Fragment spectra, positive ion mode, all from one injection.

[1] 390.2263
69.0704 11 C5H9+
72.0813 100 C4H10N+
114.0915 84 C6H12NO+
118.0865 31 C5H12NO2+
131.0854 64 C10H11+
133.0284 51 C8H5O2+
145.1011 36 C11H13+
149.0230 64 C8H5O3+
161.0596 39 C10H9O2+
231.1372 49 C15H19O2+
Interpretation: The ion is C22H32NO5+. Confidence 0.99. It comes off at 688 s.

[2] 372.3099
67.0548 61
81.0703 96 C6H9+
95.0857 100 C7H11+
109.1012 71 C8H13+
121.1010 35 C9H13+
123.1166 30 C9H15+
161.1320 28 C12H17+
245.2256 47 C18H29+
263.2361 42 C18H31O+
337.2715 37
Interpretation: MG 18:2, C21H38O4, [M+NH4]+ (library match). It comes off at 635 s.

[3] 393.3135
69.0704 22 C5H9+
83.0859 7 C6H11+
109.1012 6 C8H13+
173.0957 5 C12H13O+
199.1108 5 C14H15O+
253.1578 4 C18H21O+
267.1737 12 C19H23O+
268.1812 100 C19H24O+•
269.1861 20
393.3139 63 precursor
Interpretation: The ion is C28H41O+. Confidence 0.95. It comes off at 653 s.

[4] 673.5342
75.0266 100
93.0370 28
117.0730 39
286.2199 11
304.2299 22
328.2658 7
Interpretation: No confident match or formula. It comes off at 647 s.

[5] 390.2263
69.0704 48 C5H9+
72.0813 100 C4H10N+
83.0858 16 C6H11+
114.0914 88 C6H12NO+
131.0853 98 C10H11+
133.0284 83 C8H5O2+
145.1013 39 C11H13+
149.0230 79 C8H5O3+
161.0599 48 C10H9O2+
231.1373 90 C15H19O2+
Interpretation: The ion is C22H32NO5+. Confidence 1.00. It comes off at 657 s.

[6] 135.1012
57.0341 2
59.0498 5 C3H7O+ (loss of C3H8O2)
69.0341 10 C4H5O+ (loss of C2H10O2)
73.0653 100 C4H9O+ (loss of C2H6O2)
89.0601 24 C4H9O2+ (loss of C2H6O)
Interpretation: The ion is C6H15O3+. Confidence 1.00. It comes off at 664 s.

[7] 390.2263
72.0813 88 C4H10N+
114.0914 76 C6H12NO+
118.0867 27 C5H12NO2+
131.0854 100 C10H11+
133.0282 76 C8H5O2+
145.1008 41 C11H13+
149.0230 65 C8H5O3+
149.0599 27 C9H9O2+
161.0587 39 C10H9O2+
231.1374 75 C15H19O2+
Interpretation: The ion is C22H32NO5+. Confidence 1.00. It comes off at 646 s.

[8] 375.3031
57.0705 15 C4H9+
69.0705 77 C5H9+
83.0860 30 C6H11+
95.0859 16 C7H11+
109.1014 12 C8H13+
249.1638 50 C19H21+
250.1709 14 C19H22+•
251.1782 13 C19H23+
251.2012 16
375.3024 100 precursor
Interpretation: The ion is C28H39+. Confidence 1.00. It comes off at 633 s.

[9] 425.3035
69.0705 100 C5H9+
81.0703 47 C6H9+
83.0860 44 C6H11+
95.0859 38 C7H11+
107.0859 34 C8H11+
109.1017 29 C8H13+
121.1014 28 C9H13+
203.1063 44 C13H15O2+
261.1472 86 C16H21O3+
407.2952 31 C28H39O2+ (loss of H2O)
Interpretation: The ion is C28H41O3+. Confidence 1.00. It comes off at 668 s.

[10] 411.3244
69.0704 100 C5H9+
81.0702 42 C6H9+
83.0858 51 C6H11+
95.0858 41 C7H11+
157.1005 76 C12H13+
159.1168 36 C12H15+
161.1319 43 C12H17+
185.1320 40 C14H17+
213.1633 63 C16H21+
215.1793 54 C16H23+
Interpretation: The ion is C28H43O2+. Class: Steroids and steroid derivatives. Confidence 1.00. It comes off at 644 s.

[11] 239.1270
59.0498 44 C3H7O+
89.0600 14 C4H9O2+
101.0590 5 C5H9O2+
103.0757 22 C5H11O2+
105.0336 100 C7H5O+
105.0694 6 C8H9+
163.0746 88 C10H11O2+ (loss of C3H8O2)
177.0177 8
196.0599 51
222.0393 43
Interpretation: Ion C13H19O4+, likely [M+H]+ of C13H18O4; structure open. Confidence 0.95. It comes off at 643 s.
Ranked candidates for C13H18O4 [M+H]+: 2-[2-(2-methoxyethoxy)ethoxy]-1-phenylethanone, COCCOCCOCC(=O)c1ccccc1, p=0.14 | 1-(2-hydroxypropoxy)propan-2-yl benzoate, CC(O)COCC(C)OC(=O)c1ccccc1, p=0.09 | none of these, p=0.77

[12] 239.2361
57.0706 61 C4H9+
67.0549 43 C5H7+
71.0861 39 C5H11+
81.0704 61 C6H9+
83.0861 28 C6H11+
85.1016 19 C6H13+
95.0859 100 C7H11+
105.0338 31
109.1011 26 C8H13+
163.0748 28
Interpretation: The ion is C16H31O+. Class: Fatty Acyls. Confidence 1.00. It comes off at 680 s.

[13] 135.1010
57.0341 3
59.0497 3
69.0341 11 C4H5O+ (loss of C2H10O2)
73.0653 100 C4H9O+ (loss of C2H6O2)
89.0601 20 C4H9O2+ (loss of C2H6O)
Interpretation: The ion is C6H15O3+. Class: Organooxygen compounds. Confidence 1.00. It comes off at 643 s.

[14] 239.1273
59.0497 50 C3H7O+
90.0201 7
96.0206 6
103.0753 14 C5H11O2+
105.0336 100 C7H5O+
163.0750 87 C10H11O2+ (loss of C3H8O2)
177.0184 9
196.0600 40
222.0397 18
Interpretation: Ion C13H19O4+, likely [M+H]+ of C13H18O4; structure open. Confidence 0.96. It comes off at 654 s.
Ranked candidates for C13H18O4 [M+H]+: 2-[2-(2-methoxyethoxy)ethoxy]-1-phenylethanone, COCCOCCOCC(=O)c1ccccc1, p=0.14 | 1-(2-hydroxypropoxy)propan-2-yl benzoate, CC(O)COCC(C)OC(=O)c1ccccc1, p=0.09 | none of these, p=0.77

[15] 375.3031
69.0704 43 C5H9+
83.0860 25 C6H11+
95.0860 25 C7H11+
135.1170 24 C10H15+
249.1622 38
250.1703 32 C19H22+•
251.1802 24 C19H23+
265.2527 23
339.2886 24
375.3042 100 precursor
Interpretation: The ion is C28H39+. Another ion of the same compound would help confirm this. Confidence 0.94. It comes off at 683 s.

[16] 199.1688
69.0704 100 C5H9+
74.0969 90
76.9775 6
100.0760 15
111.1169 45 C8H15+ (loss of C4H8O2)
131.0768 7
158.1542 14
180.1826 6
Interpretation: Ion C12H23O2+, likely [M+H]+ of C12H22O2; structure open. Confidence 0.96. It comes off at 645 s.

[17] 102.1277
58.0656 4 C3H8N+ (loss of C3H8)
74.0605 2
74.0968 12 C4H12N+ (loss of C2H4)
102.1279 100 precursor
Interpretation: Ion C6H16N+, likely [M+H]+ of C6H15N; structure open. Confidence 0.97. It comes off at 654 s.
Ranked candidates for C6H15N [M+H]+: Triethylamine, CCN(CC)CC, p=0.55 | hexylamine, CCCCCCN, p=0.05 | none of these, p=0.40

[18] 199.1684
55.0549 4 C4H7+
57.0703 4 C4H9+
69.0705 100 C5H9+
74.0970 71
83.0857 6 C6H11+
100.0760 10
111.1167 49 C8H15+ (loss of C4H8O2)
136.9773 6
158.1537 11
171.1896 6
Interpretation: Ion C12H23O2+, likely [M+H]+ of C12H22O2; structure open. Confidence 0.97. It comes off at 634 s.

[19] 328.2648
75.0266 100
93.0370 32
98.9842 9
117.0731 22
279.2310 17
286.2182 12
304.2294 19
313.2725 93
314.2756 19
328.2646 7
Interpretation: Unassigned. It comes off at 681 s.

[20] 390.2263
69.0704 48 C5H9+
72.0813 72 C4H10N+
95.0858 33 C7H11+
114.0912 68 C6H12NO+
131.0853 100 C10H11+
133.0279 79 C8H5O2+
145.1009 41 C11H13+
149.0230 54 C8H5O3+
161.0594 36 C10H9O2+
231.1373 66 C15H19O2+
Interpretation: The ion is C22H32NO5+. Class: Naphthofurans. Confidence 1.00. It comes off at 634 s.

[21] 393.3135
69.0704 20 C5H9+
83.0859 7 C6H11+
109.1012 6 C8H13+
199.1113 5 C14H15O+
211.1474 4 C16H19+
215.1422 4
267.1735 11 C19H23O+
268.1812 100 C19H24O+•
269.1861 18
393.3141 57 precursor
Interpretation: The ion is C28H41O+. Confidence 0.95. It comes off at 674 s.

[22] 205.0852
57.0704 12 C4H9+
85.0289 3
87.0445 12 C4H7O2+
113.9331 4
114.8640 3
149.0229 100 C8H5O3+ (loss of C4H8)
160.9628 3
Interpretation: The ion is C12H13O3+. Confidence 1.00. It comes off at 672 s.

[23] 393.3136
69.0705 25 C5H9+
83.0859 8 C6H11+
109.1013 6 C8H13+
211.1476 5 C16H19+
249.1640 6 C19H21+
267.1735 12 C19H23O+
268.1814 100 C19H24O+•
269.1864 20
375.3031 11 C28H39+ (loss of H2O)
393.3142 60 precursor
Interpretation: The ion is C28H41O+. Confidence 0.95. It comes off at 684 s.

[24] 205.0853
57.0705 12 C4H9+
72.9156 4
78.9785 3
85.0288 4
87.0446 15 C4H7O2+
94.0420 2
115.8653 3
149.0231 100 C8H5O3+ (loss of C4H8)
Interpretation: The ion is C12H13O3+. Confidence 1.00. It comes off at 693 s.

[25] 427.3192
69.0704 35 C5H9+
81.0703 14 C6H9+
83.0859 17 C6H11+
163.1477 14 C12H19+
227.1428 11 C16H19O+
284.1765 15 C19H24O2+•
285.1839 100 C19H25O2+
286.1873 15
409.3095 57 C28H41O2+ (loss of H2O)
410.3120 12
Interpretation: The ion is C28H43O3+. Confidence 1.00. It comes off at 690 s.

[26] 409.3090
69.0704 42 C5H9+
81.0703 15 C6H9+
83.0859 16 C6H11+
163.1477 15 C12H19+
227.1424 17 C16H19O+
267.1734 15 C19H23O+
284.1762 24 C19H24O2+•
285.1838 100 C19H25O2+
286.1877 16
409.3093 60 precursor
Interpretation: The ion is C28H41O2+. Confidence 0.99. It comes off at 680 s.

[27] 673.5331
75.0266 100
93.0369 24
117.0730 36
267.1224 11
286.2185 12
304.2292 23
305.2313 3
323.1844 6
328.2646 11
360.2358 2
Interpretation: Unknown. It comes off at 661 s.

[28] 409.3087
69.0704 100 C5H9+
83.0861 42 C6H11+
95.0859 29 C7H11+
114.0914 26
171.1168 24 C13H15+
185.1328 22 C14H17+
233.1528 67 C15H21O2+
267.1740 38 C19H23O+
391.2982 43 C28H39O+ (loss of H2O)
409.3084 59 precursor
Interpretation: Best ion formula, uncertain: C28H41O2+. Confidence 0.78. It comes off at 659 s.

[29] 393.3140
69.0705 15 C5H9+
81.0703 5 C6H9+
83.0859 5 C6H11+
95.0857 4 C7H11+
171.0798 4 C12H11O+
173.0958 100 C12H13O+
174.0992 8
233.1532 5
268.1813 8
393.3143 16 precursor
Interpretation: The ion is C28H41O+. Confidence 0.97. It comes off at 642 s.

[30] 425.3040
69.0705 100 C5H9+
81.0703 30 C6H9+
83.0859 40 C6H11+
95.0858 43 C7H11+
107.0859 27 C8H11+
189.0909 68 C12H13O2+
213.1276 29 C15H17O+
231.1371 39 C15H19O2+
407.2919 32
425.3026 32 precursor
Interpretation: The ion is C28H41O3+. Confidence 1.00. It comes off at 658 s.

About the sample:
Listed for the study as a whole: Bacteria, Fungi
MS platform: Q Exactive Plus
Preparation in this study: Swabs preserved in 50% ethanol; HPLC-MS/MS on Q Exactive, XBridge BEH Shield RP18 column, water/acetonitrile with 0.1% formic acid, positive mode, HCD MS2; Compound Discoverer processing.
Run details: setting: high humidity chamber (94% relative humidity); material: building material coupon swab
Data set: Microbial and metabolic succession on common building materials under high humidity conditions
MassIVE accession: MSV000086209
